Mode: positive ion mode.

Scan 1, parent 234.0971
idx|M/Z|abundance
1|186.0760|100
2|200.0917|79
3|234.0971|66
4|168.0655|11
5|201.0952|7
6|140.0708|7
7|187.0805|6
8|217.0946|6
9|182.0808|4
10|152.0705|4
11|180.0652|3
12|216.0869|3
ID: Likely formula C9H15NO6 ([M+H]+, ion C9H16NO6+). Eluted at 2.4 min.

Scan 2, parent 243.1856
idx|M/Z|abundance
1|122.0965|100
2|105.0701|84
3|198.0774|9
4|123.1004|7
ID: Composition C16H23N2+; not identified further. Eluted at 2.4 min.

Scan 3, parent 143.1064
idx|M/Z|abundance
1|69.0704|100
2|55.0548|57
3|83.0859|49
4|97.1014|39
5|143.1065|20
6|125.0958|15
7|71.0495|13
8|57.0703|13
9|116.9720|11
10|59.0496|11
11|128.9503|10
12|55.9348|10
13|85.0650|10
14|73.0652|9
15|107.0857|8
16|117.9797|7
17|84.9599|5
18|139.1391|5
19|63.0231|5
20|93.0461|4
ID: Fragment formulas: 69.0704 C5H9+, 55.0548 C4H7+. Likely formula C8H14O2 ([M+H]+, ion C8H15O2+). Eluted at 2.4 min.

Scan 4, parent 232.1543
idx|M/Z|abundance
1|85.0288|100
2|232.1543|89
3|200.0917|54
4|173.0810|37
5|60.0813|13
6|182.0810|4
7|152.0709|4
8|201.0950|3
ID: [M+H]+ of CAR 4:0, C11H21NO4 (rule-based lipid annotation). Eluted at 2.5 min.

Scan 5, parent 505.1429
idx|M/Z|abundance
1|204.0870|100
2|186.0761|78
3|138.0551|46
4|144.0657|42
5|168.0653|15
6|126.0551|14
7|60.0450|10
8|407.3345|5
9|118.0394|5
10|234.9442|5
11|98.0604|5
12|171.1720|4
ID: Peaks explained: 204.0870 C8H14NO5+, 186.0761 C8H12NO4+, 144.0657 C6H10NO3+, 138.0551 C7H8NO2+. Likely formula C16H29N2O14P ([M+H]+, ion C16H30N2O14P+). Eluted at 2.6 min.
Structure candidates for C16H29N2O14P [M+H]+, most likely first: 22% CC(=O)NC1C(OP(=O)(O)OC2OC(CO)C(O)C(O)C2NC(C)=O)OC(CO)C(O)C1O; 78% other

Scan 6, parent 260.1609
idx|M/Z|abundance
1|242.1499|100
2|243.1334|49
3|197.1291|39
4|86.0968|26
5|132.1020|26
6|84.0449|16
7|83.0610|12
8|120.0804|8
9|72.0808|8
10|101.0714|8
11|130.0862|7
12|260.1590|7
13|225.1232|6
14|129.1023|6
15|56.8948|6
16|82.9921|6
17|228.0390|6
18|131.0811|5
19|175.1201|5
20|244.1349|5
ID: Fragments: 242.1499 C11H20N3O3+, 197.1291 C10H17N2O2+. Likely formula C11H21N3O4 ([M+H]+, ion C11H22N3O4+). Likely class: Carboxylic acids and derivatives. Eluted at 2.7 min.
Structure candidates for C11H21N3O4 [M+H]+, most likely first: 10% Gln-Ile, CCC(C)C(NC(=O)C(N)CCC(N)=O)C(=O)O; 6% Gln-Leu, CC(C)CC(NC(=O)C(N)CCC(N)=O)C(=O)O; 84% other

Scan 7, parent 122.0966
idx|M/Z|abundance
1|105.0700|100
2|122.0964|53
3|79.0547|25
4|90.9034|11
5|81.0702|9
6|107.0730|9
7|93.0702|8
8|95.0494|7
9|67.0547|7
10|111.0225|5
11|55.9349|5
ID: Fragment formulas: 105.0700 C8H9+, 93.0702 C7H9+, 81.0702 C6H9+, 79.0547 C6H7+, 67.0547 C5H7+. Composition C8H12N+; not identified further. Eluted at 2.8 min.

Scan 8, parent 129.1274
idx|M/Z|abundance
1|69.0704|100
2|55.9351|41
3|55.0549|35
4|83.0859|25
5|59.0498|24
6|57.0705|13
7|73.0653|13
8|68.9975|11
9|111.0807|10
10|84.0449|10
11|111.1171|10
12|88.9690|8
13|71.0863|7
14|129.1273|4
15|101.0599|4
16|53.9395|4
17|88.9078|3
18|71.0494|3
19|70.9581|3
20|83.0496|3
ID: Likely formula C8H16O ([M+H]+, ion C8H17O+). Eluted at 2.8 min.
Structure candidates for C8H16O [M+H]+, most likely first: 9% 1-Octen-3-ol, C=CC(O)CCCCC; 4% 2,5-dimethylhexanal, CC(C)CCC(C)C=O; 3% 2-methylheptanal, CCCCCC(C)C=O; 84% other

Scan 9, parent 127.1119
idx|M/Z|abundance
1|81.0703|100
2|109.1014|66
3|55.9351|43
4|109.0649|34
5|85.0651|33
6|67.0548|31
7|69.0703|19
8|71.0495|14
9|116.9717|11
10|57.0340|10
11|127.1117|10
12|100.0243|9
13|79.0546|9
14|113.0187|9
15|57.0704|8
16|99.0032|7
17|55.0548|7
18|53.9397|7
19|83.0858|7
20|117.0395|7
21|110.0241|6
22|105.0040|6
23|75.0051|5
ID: Likely formula C8H14O ([M+H]+, ion C8H15O+). Eluted at 3.2 min.

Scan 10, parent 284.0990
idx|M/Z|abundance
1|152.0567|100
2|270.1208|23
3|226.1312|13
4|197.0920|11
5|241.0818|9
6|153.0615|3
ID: Likely formula C10H13N5O5 ([M+H]+, ion C10H14N5O5+). Eluted at 3.3 min.
Structure candidates for C10H13N5O5 [M+H]+, most likely first: 33% Guanosine, Nc1nc2c(ncn2C2OC(CO)C(O)C2O)c(=O)[nH]1; 5% Crotonoside, Nc1nc(O)nc2c1ncn2C1OC(CO)C(O)C1O; 62% other

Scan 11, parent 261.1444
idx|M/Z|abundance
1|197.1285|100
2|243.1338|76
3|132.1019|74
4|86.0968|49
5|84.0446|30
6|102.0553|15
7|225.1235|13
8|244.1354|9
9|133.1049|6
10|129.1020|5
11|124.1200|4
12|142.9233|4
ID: Likely formula C11H20N2O5 ([M+H]+, ion C11H21N2O5+). Eluted at 3.3 min.
Structure candidates for C11H20N2O5 [M+H]+, most likely first: 34% Glu-Leu, CC(C)CC(NC(=O)C(N)CCC(=O)O)C(=O)O; 5% glutamylisoleucine, CCC(C)C(NC(=O)C(N)CCC(=O)O)C(=O)O; 61% other

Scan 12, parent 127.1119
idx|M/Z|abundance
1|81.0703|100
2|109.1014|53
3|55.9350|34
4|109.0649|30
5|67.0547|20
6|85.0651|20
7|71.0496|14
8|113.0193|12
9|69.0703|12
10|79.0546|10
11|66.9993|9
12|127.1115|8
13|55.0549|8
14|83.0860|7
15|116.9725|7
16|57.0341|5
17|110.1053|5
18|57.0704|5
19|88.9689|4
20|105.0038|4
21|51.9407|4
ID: Peaks explained: 109.1014 C8H13+, 85.0651 C5H9O+, 81.0703 C6H9+, 67.0547 C5H7+. Likely formula C8H14O ([M+H]+, ion C8H15O+). Eluted at 3.6 min.

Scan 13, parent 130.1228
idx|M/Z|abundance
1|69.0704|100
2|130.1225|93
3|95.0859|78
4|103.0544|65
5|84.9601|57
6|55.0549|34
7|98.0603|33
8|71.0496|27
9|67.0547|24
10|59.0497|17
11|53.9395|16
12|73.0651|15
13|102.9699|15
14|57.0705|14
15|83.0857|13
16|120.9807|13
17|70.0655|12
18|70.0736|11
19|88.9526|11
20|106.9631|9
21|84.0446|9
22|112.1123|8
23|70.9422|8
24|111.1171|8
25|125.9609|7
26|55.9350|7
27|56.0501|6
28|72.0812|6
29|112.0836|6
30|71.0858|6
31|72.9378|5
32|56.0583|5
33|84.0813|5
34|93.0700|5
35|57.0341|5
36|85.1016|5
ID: Assigned ions: 95.0859 C7H11+, 71.0496 C4H7O+, 69.0704 C5H9+, 55.0549 C4H7+. Composition C7H16NO+; not identified further. Eluted at 3.6 min.

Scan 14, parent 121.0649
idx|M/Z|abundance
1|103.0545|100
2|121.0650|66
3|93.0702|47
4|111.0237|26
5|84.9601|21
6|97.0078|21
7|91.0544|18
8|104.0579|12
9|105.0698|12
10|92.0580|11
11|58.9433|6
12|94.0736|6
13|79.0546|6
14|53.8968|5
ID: Peaks explained: 103.0545 C8H7+, 93.0702 C7H9+, 91.0544 C7H7+. Composition C8H9O+; not identified further. Eluted at 3.6 min.

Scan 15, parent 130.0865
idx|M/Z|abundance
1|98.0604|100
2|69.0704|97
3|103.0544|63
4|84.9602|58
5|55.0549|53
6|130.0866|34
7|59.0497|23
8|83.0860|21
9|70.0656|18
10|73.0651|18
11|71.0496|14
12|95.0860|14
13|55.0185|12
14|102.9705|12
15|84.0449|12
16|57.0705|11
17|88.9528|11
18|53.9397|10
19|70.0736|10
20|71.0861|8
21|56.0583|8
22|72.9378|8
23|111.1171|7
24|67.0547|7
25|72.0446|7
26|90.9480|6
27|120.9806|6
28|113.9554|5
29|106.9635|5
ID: Composition C6H12NO2+; not identified further. Eluted at 3.7 min.

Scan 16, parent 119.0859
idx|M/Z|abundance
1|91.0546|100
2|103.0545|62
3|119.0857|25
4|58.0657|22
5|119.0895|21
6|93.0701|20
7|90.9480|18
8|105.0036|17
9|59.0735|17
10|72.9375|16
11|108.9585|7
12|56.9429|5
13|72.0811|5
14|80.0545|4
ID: Composition C9H11+; not identified further. Eluted at 3.8 min.

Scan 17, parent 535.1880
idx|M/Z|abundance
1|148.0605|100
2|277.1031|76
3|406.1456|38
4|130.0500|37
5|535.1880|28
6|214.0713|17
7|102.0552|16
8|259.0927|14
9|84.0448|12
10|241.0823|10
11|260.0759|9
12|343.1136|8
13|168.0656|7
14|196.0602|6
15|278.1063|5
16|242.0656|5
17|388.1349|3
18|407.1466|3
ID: Likely formula C20H30N4O13 ([M+H]+, ion C20H31N4O13+). Likely class: Carboxylic acids and derivatives. Eluted at 4.0 min.
Structure candidates for C20H30N4O13 [M+H]+, most likely first: 15% NC(CCC(=O)NC(CCC(=O)NC(CCC(=O)NC(CCC(=O)O)C(=O)O)C(=O)O)C(=O)O)C(=O)O (in silico); 14% NC(CCC(=O)NC(CCC(=O)NC(CCC(=O)O)C(=O)NC(CCC(=O)O)C(=O)O)C(=O)O)C(=O)O; 10% NC(CCC(=O)NC(CCC(=O)O)C(=O)NC(CCC(=O)NC(CCC(=O)O)C(=O)O)C(=O)O)C(=O)O; 61% other

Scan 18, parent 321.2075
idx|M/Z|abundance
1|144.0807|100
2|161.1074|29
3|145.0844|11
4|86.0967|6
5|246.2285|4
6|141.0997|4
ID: Composition C20H25N4+; not identified further. Eluted at 4.1 min.
Structure candidates for C10H12N2 [2M+H]+, most likely first: 30% Tryptamine, NCCc1c[nH]c2ccccc12; 70% other

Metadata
Sample origin: Pavona decussata
Instrument: ThermoTM Q-ExactiveTM mass spectrometer
Preparation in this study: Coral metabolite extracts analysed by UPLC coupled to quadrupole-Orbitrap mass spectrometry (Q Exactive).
Sample metadata: material: coral
Project: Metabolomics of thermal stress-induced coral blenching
